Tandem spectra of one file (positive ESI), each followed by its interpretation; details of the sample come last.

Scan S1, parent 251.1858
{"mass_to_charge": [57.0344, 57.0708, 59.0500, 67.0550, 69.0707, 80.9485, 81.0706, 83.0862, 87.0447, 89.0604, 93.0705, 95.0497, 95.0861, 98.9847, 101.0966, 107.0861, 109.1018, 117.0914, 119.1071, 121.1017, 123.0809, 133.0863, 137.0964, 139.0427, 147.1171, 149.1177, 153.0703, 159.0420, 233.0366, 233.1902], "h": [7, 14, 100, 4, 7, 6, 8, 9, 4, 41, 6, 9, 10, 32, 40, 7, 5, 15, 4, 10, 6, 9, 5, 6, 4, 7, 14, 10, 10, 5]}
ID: Likely formula C12H26O5 ([M+H]+, ion C12H27O5+). (p = 0.96). It comes off at 1.1 min. Collision energy 27.5.
Peaks: 57.0344 C3H5O+ loss of C9H22O4; 57.0708 C4H9+ loss of C8H18O5; 59.0500 C3H7O+ loss of C9H20O4; 67.0550 C5H7+ loss of C7H20O5; 69.0707 C5H9+ loss of C7H18O5; 81.0706 C6H9+ loss of C6H18O5; 83.0862 C6H11+ loss of C6H16O5; 87.0447 C4H7O2+ loss of C8H20O3; 89.0604 C4H9O2+ loss of C8H18O3; 93.0705 C7H9+ loss of C5H18O5; 95.0497 C6H7O+ loss of C6H20O4; 95.0861 C7H11+ loss of C5H16O5; 101.0966 C6H13O+ loss of C6H14O4; 107.0861 C8H11+ loss of C4H16O5; 109.1018 C8H13+ loss of C4H14O5; 117.0914 C6H13O2+ loss of C6H14O3; 119.1071 C6H15O2+ loss of C6H12O3; 123.0809 C8H11O+ loss of C4H16O4; 133.0863 C6H13O3+ loss of C6H14O2; 137.0964 C9H13O+ loss of C3H14O4; 147.1171 C11H15+ loss of CH12O5

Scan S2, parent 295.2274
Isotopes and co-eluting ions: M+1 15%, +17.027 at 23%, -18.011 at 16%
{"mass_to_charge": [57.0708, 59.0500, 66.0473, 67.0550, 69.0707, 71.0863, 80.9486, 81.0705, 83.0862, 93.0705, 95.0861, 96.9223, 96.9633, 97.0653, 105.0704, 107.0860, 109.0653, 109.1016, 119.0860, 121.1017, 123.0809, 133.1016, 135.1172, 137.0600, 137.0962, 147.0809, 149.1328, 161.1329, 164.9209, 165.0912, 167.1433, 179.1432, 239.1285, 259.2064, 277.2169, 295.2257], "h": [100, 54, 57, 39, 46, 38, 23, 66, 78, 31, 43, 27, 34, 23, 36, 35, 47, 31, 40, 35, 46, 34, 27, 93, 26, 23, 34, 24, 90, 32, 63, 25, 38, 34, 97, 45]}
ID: Composition C18H31O3+; not identified further. (p = 0.99). It comes off at 1.1 min. Collision energy 27.5.
Peaks: 57.0708 C4H9+; 59.0500 C3H7O+; 67.0550 C5H7+; 69.0707 C5H9+; 71.0863 C5H11+; 81.0705 C6H9+; 83.0862 C6H11+; 93.0705 C7H9+; 95.0861 C7H11+; 97.0653 C6H9O+ loss of C12H22O2; 105.0704 C8H9+ loss of C10H22O3; 107.0860 C8H11+ loss of C10H20O3; 109.0653 C7H9O+ loss of C11H22O2; 109.1016 C8H13+ loss of C10H18O3; 119.0860 C9H11+ loss of C9H20O3; 123.0809 C8H11O+ loss of C10H20O2; 133.1016 C10H13+ loss of C8H18O3; 137.0600 C8H9O2+ loss of C10H22O; 137.0962 C9H13O+ loss of C9H18O2; 147.0809 C10H11O+ loss of C8H20O2; 161.1329 C12H17+ loss of C6H14O3; 165.0912 C10H13O2+ loss of C8H18O; 167.1433 C11H19O+ loss of C7H12O2; 179.1432 C12H19O+ loss of C6H12O2; 259.2064 C18H27O+ loss of 2 H2O; 277.2169 C18H29O2+ loss of H2O; 295.2257 C18H31O3+ precursor

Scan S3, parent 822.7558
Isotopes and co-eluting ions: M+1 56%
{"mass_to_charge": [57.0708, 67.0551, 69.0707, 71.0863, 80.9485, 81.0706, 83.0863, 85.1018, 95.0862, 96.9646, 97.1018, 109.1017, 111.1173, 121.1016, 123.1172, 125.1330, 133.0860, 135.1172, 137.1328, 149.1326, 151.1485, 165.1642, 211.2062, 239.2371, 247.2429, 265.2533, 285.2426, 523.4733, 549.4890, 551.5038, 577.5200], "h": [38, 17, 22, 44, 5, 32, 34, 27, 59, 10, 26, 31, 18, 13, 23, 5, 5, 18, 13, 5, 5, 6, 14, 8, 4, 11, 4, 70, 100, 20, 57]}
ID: Level 3: TG 48:1 | C51H96O6 | [M+NH4]+. It comes off at 1.1 min. Collision energy 27.5.
Peaks: 57.0708 C4H9+; 67.0551 C5H7+; 69.0707 C5H9+; 71.0863 C5H11+; 81.0706 C6H9+; 83.0863 C6H11+; 85.1018 C6H13+; 95.0862 C7H11+; 97.1018 C7H13+; 109.1017 C8H13+; 111.1173 C8H15+; 125.1330 C9H17+; 151.1485 C11H19+; 165.1642 C12H21+; 211.2062 C14H27O+; 247.2429 C18H31+; 265.2533 C18H33O+; 523.4733 C33H63O4+; 549.4890 C35H65O4+; 577.5200 C37H69O4+

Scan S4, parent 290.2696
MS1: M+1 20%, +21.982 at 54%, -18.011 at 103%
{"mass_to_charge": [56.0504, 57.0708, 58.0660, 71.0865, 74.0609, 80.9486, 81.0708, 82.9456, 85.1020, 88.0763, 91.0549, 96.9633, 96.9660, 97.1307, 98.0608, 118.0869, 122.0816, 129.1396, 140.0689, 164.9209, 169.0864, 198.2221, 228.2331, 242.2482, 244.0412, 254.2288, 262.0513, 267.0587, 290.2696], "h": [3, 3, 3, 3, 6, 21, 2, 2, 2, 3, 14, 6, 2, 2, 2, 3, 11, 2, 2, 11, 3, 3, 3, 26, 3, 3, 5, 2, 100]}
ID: Composition C16H36NO3+; not identified further. (p = 0.95). It comes off at 1.1 min. Collision energy 27.5.
Peaks: 56.0504 C3H6N+; 57.0708 C4H9+; 58.0660 C3H8N+; 71.0865 C5H11+; 74.0609 C3H8NO+; 81.0708 C6H9+; 85.1020 C6H13+; 88.0763 C4H10NO+; 91.0549 C7H7+ loss of C9H29NO3; 98.0608 C5H8NO+ loss of C11H28O2; 118.0869 C5H12NO2+ loss of C11H24O; 122.0816 C4H12NO3+ loss of C12H24; 198.2221 C13H28N+ loss of C3H8O3; 228.2331 C14H30NO+ loss of C2H6O2; 242.2482 C15H32NO+ loss of CH4O2; 290.2696 C16H36NO3+ precursor
Structure candidates for C16H36NO3 [M]+, most likely first: dodecyl-hydroxy-bis(2-hydroxyethyl)azanium, CCCCCCCCCCCC[N+](O)(CCO)CCO 30%; CCCCCCCCCCCC[N+](CO)(CO)CCO (in silico) 8%; not listed 62%

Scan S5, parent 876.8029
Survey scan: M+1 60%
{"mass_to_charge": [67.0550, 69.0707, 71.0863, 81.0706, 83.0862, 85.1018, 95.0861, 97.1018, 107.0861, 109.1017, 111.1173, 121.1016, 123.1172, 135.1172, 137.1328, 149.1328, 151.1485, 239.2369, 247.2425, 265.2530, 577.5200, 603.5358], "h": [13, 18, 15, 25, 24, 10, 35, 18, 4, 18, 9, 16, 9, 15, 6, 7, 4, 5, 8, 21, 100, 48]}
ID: [M+NH4]+ of TG 52:2, C55H102O6 (rule-based lipid annotation). It comes off at 1.1 min. Collision energy 27.5.
Peaks: 67.0550 C5H7+; 69.0707 C5H9+; 71.0863 C5H11+; 81.0706 C6H9+; 83.0862 C6H11+; 85.1018 C6H13+; 95.0861 C7H11+; 97.1018 C7H13+; 107.0861 C8H11+; 109.1017 C8H13+; 111.1173 C8H15+; 151.1485 C11H19+; 247.2425 C18H31+; 265.2530 C18H33O+; 577.5200 C37H69O4+; 603.5358 C39H71O4+

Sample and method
Source: Homo sapiens
Acquired on: Thermo Q Exactive Orbitrap
Preparation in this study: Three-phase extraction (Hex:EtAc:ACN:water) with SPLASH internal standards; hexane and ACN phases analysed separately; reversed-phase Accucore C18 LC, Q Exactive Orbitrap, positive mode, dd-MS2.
Sample: clinical group: healthy; extract: hexane phase (neutral lipids); material: adipose tissue; extraction phase: HEX; chromatography: Reversed phase; Thermo Accucore C18 (150 x 2.1mm,2.6um)
Dataset: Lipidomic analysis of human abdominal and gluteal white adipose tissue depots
